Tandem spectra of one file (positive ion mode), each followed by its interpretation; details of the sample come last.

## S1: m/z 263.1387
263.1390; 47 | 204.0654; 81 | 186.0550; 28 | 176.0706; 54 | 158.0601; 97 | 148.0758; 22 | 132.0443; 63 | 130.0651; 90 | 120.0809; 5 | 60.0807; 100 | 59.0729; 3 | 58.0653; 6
Composition C14H19N2O3+; not identified further. tR 3.3 min. Energy setting: 50.
Candidates for C14H18N2O3 [M]+, with the chance of each: 0.30 C[N+](C)(C)C(Cc1c[nH]c2ccc(O)cc12)C(=O)[O-]; 0.70 none of these
Peak assignments: 58.0653: C3H8N+; 60.0807: C3H10N+; 120.0809: C8H10N+ (loss of C6H9NO3); 130.0651: C9H8N+ (loss of C5H11NO3); 132.0443: C8H6NO+ (loss of C6H13NO2); 148.0758: C9H10NO+ (loss of C5H9NO2); 158.0601: C10H8NO+ (loss of C4H11NO2); 176.0706: C10H10NO2+ (loss of C4H9NO); 186.0550: C11H8NO2+ (loss of C3H11NO); 204.0654: C11H10NO3+ (loss of C3H9N); 263.1390: precursor

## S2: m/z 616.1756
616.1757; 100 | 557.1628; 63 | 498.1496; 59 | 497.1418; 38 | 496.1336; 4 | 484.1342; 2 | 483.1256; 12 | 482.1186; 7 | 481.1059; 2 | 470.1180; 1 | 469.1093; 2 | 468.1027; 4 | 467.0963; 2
No confident match or formula. tR 3.2 min. Energy setting: 50.

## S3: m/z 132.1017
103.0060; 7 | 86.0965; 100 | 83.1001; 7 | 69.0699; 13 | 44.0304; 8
C6H14NO2+; most likely C6H13NO2 as [M+H]+. No structure assigned. Class: Carboxylic acids and derivatives. tR 3.2 min. Energy setting: 50.
Candidates for C6H13NO2 [M+H]+, with the chance of each: 0.37 Leucine, CC(C)CC(N)C(=O)O; 0.10 Isoleucine, CCC(C)C(N)C(=O)O; 0.06 Norleucine, CCCCC(N)C(=O)O; 0.47 none of these
Peak assignments: 69.0699: C5H9+ (loss of CH5NO2); 86.0965: C5H12N+ (loss of CH2O2)

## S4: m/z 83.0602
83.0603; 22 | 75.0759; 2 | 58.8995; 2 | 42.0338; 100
Composition C4H7N2+; not identified further. tR 3.2 min. Energy setting: 50.
Peak assignments: 42.0338: C2H4N+ (loss of C2H3N); 83.0603: precursor

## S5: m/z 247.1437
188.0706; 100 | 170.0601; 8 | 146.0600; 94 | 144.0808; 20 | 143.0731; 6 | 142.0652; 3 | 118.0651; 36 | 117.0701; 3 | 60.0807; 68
[M+H]+ of Hypaphorine (C14H18N2O2); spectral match. C[N+](C)(C)C(Cc1c[nH]c2ccccc12)C(=O)[O-] Regioisomers cannot be ruled out by MS2. tR 3.2 min. Energy setting: 50.
Peak assignments: 60.0807: C3H10N+ protonated trimethylamine; 117.0701: C9H9+ (loss of C5H10N2O2); 118.0651: C8H8N+ (*c1c[nH]c2ccccc12); 142.0652: C10H8N+ (loss of C4H11NO2); 144.0808: C10H10N+ (loss of C4H9NO2); 146.0600: C9H8NO+ (loss of C5H11NO); 170.0601: C11H8NO+ (loss of C3H11NO); 188.0706: C11H10NO2+ (loss of C3H9N)

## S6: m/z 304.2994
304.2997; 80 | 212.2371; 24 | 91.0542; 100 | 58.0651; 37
Composition C21H38N+; not identified further. Class: Benzene and substituted derivatives. tR 3.1 min. Energy setting: 50.
Peak assignments: 58.0651: C3H8N+; 91.0542: C7H7+; 212.2371: C14H30N+ (loss of C7H8); 304.2997: precursor

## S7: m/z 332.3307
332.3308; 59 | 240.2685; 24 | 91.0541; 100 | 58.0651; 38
Benzyl-dimethyl-tetradecylammonium, CCCCCCCCCCCCCC[N+](C)(C)Cc1ccccc1 or a close isomer (C23H42N, [M]+). Class: Benzene and substituted derivatives. tR 3.2 min. Energy setting: 50.
Candidates for C23H42N [M]+, with the chance of each: 0.97 Benzyl-dimethyl-tetradecylammonium, CCCCCCCCCCCCCC[N+](C)(C)Cc1ccccc1; 0.03 none of these
Peak assignments: 58.0651: C3H8N+; 91.0541: C7H7+; 240.2685: C16H34N+ (loss of C7H8); 332.3308: precursor

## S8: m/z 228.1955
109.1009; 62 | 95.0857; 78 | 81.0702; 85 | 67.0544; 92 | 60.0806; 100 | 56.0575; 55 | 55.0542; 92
Composition C13H26NO2+; not identified further. tR 3.2 min. Energy setting: 50.
Peak assignments: 55.0542: C4H7+ (loss of C9H19NO2); 60.0806: C3H10N+ (loss of C10H16O2); 67.0544: C5H7+ (loss of C8H19NO2); 81.0702: C6H9+ (loss of C7H17NO2); 95.0857: C7H11+ (loss of C6H15NO2); 109.1009: C8H13+ (loss of C5H13NO2)

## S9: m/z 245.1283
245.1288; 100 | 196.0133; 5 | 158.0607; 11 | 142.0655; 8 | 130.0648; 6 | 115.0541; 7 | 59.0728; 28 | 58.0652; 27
Composition C14H17N2O2+; not identified further. tR 3.2 min. Energy setting: 50.
Peak assignments: 58.0652: C3H8N+ (loss of C11H9NO2); 115.0541: C9H7+ (loss of C5H10N2O2); 130.0648: C9H8N+ (loss of C5H9NO2); 142.0655: C10H8N+ (loss of C4H9NO2); 158.0607: C10H8NO+ (loss of C4H9NO); 245.1288: precursor

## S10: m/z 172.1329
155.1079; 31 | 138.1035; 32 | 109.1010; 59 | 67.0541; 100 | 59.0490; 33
Composition C9H18NO2+; not identified further. tR 3.2 min. Energy setting: 50.
Peak assignments: 59.0490: C3H7O+ (loss of C6H11NO); 67.0541: C5H7+ (loss of C4H11NO2); 109.1010: C8H13+ (loss of CH5NO2)

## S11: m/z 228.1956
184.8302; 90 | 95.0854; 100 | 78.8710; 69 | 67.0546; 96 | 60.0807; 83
Composition C13H26NO2+; not identified further. tR 3.2 min. Energy setting: 50.
Peak assignments: 60.0807: C3H10N+ (loss of C10H16O2); 67.0546: C5H7+ (loss of C8H19NO2); 95.0854: C7H11+ (loss of C6H15NO2)

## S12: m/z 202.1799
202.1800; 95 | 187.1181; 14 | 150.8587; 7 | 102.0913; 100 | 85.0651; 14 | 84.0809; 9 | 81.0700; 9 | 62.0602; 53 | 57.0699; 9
[M+H]+ of 4-Hydroxy-1-(2-hydroxyethyl)-2,2,6,6-tetramethylpiperidine (C11H23NO2); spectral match. CC1(C)CC(O)CC(C)(C)N1CCO Isomers are not excluded. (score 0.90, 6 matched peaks). tR 3.1 min. Energy setting: 50.
Peak assignments: 57.0699: C4H9+ (loss of C7H15NO2); 62.0602: C2H8NO+ (loss of C9H16O); 81.0700: C6H9+ (loss of C5H15NO2); 84.0809: C5H10N+ tetrahydropyridinium (piperidine type); 85.0651: C5H9O+ (loss of C6H15NO); 102.0913: C5H12NO+ (loss of C6H12O); 202.1800: precursor

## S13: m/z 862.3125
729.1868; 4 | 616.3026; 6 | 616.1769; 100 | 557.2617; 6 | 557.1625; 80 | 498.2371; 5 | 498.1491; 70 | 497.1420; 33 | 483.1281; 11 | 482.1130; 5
No annotation. tR 3.2 min. Energy setting: 50.

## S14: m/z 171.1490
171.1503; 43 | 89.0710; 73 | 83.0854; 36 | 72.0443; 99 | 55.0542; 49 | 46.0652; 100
C9H18N2O, seen as [M+H]+; assigned to 3-Cyclohexyl-1,1-dimethylurea, CN(C)C(=O)NC1CCCCC1. Class: Organic carbonic acids and derivatives. tR 3.2 min. Energy setting: 50.
Candidates for C9H18N2O [M+H]+, with the chance of each: 0.92 3-Cyclohexyl-1,1-dimethylurea, CN(C)C(=O)NC1CCCCC1; 0.08 none of these
Peak assignments: 46.0652: C2H8N+ (loss of C7H11NO); 55.0542: C4H7+ (loss of C5H12N2O); 72.0443: C3H6NO+ (loss of C6H13N); 83.0854: C6H11+ (*C1CCCCC1); 89.0710: C3H9N2O+ (loss of C6H10); 171.1503: precursor

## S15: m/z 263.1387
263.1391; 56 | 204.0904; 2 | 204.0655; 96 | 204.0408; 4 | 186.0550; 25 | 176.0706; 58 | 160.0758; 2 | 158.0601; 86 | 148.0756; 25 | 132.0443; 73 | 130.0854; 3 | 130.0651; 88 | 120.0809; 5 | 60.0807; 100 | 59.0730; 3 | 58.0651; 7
Composition C14H19N2O3+; not identified further. tR 3.2 min. Energy setting: 50.
Peak assignments: 58.0651: C3H8N+; 60.0807: C3H10N+; 120.0809: C8H10N+ (loss of C6H9NO3); 130.0651: C9H8N+ (loss of C5H11NO3); 132.0443: C8H6NO+ (loss of C6H13NO2); 148.0756: C9H10NO+ (loss of C5H9NO2); 158.0601: C10H8NO+ (loss of C4H11NO2); 176.0706: C10H10NO2+ (loss of C4H9NO); 186.0550: C11H8NO2+ (loss of C3H11NO); 204.0655: C11H10NO3+ (loss of C3H9N); 263.1391: precursor

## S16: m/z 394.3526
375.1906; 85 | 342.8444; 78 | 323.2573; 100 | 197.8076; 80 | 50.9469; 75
Unknown. tR 3.2 min. Energy setting: 50.

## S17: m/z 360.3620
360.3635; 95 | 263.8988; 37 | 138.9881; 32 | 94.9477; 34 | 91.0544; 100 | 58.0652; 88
Composition C25H46N+; not identified further. Class: Benzene and substituted derivatives. tR 3.1 min. Energy setting: 50.
Peak assignments: 58.0652: C3H8N+; 91.0544: C7H7+; 360.3635: precursor

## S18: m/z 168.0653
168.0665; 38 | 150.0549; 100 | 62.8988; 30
C8H10NO3+; most likely C8H9NO3 as [M+H]+. No structure assigned. tR 3.2 min. Energy setting: 50.
Candidates for C8H9NO3 [M+H]+, with the chance of each: 0.07 Pyridoxal, Cc1ncc(CO)c(C=O)c1O; 0.04 2-Amino-3-methoxybenzoic acid, COc1cccc(C(=O)O)c1N; 0.04 4-Methyl-3-hydroxyanthranilic acid, Cc1ccc(C(=O)O)c(N)c1O; 0.85 none of these
Peak assignments: 150.0549: C8H8NO2+ (loss of H2O); 168.0665: precursor

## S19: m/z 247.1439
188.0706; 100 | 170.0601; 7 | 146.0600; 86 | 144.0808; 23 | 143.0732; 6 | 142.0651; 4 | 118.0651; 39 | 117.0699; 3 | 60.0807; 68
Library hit: Hypaphorine; C14H18N2O2; [M+H]+; O=C([O-])C(Cc1c[nH]c2ccccc12)[N+](C)(C)C. Compound class: Carboxylic acids and derivatives. tR 3.1 min. Energy setting: 50.
Peak assignments: 60.0807: C3H10N+ protonated trimethylamine; 117.0699: C9H9+ (loss of C5H10N2O2); 118.0651: C8H8N+ (*c1c[nH]c2ccccc12); 142.0651: C10H8N+ (loss of C4H11NO2); 144.0808: C10H10N+ (loss of C4H9NO2); 146.0600: C9H8NO+ (loss of C5H11NO); 170.0601: C11H8NO+ (loss of C3H11NO); 188.0706: C11H10NO2+ (loss of C3H9N)

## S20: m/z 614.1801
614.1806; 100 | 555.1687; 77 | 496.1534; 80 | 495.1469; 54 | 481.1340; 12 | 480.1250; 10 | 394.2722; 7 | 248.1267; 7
Not annotated. tR 3.2 min. Energy setting: 50.

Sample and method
Organism: Homo sapiens (uninfected)
Acquired on: Thermo Orbitrap Exploris 240
Sample metadata: treatment: vehicle (DMSO); time: 8 h; material: red blood cells; health: uninfected; chromatography: HILIC; Atlantis Premier BEH Z-HILIC (100 x 2.1mm, 1.7um)
Data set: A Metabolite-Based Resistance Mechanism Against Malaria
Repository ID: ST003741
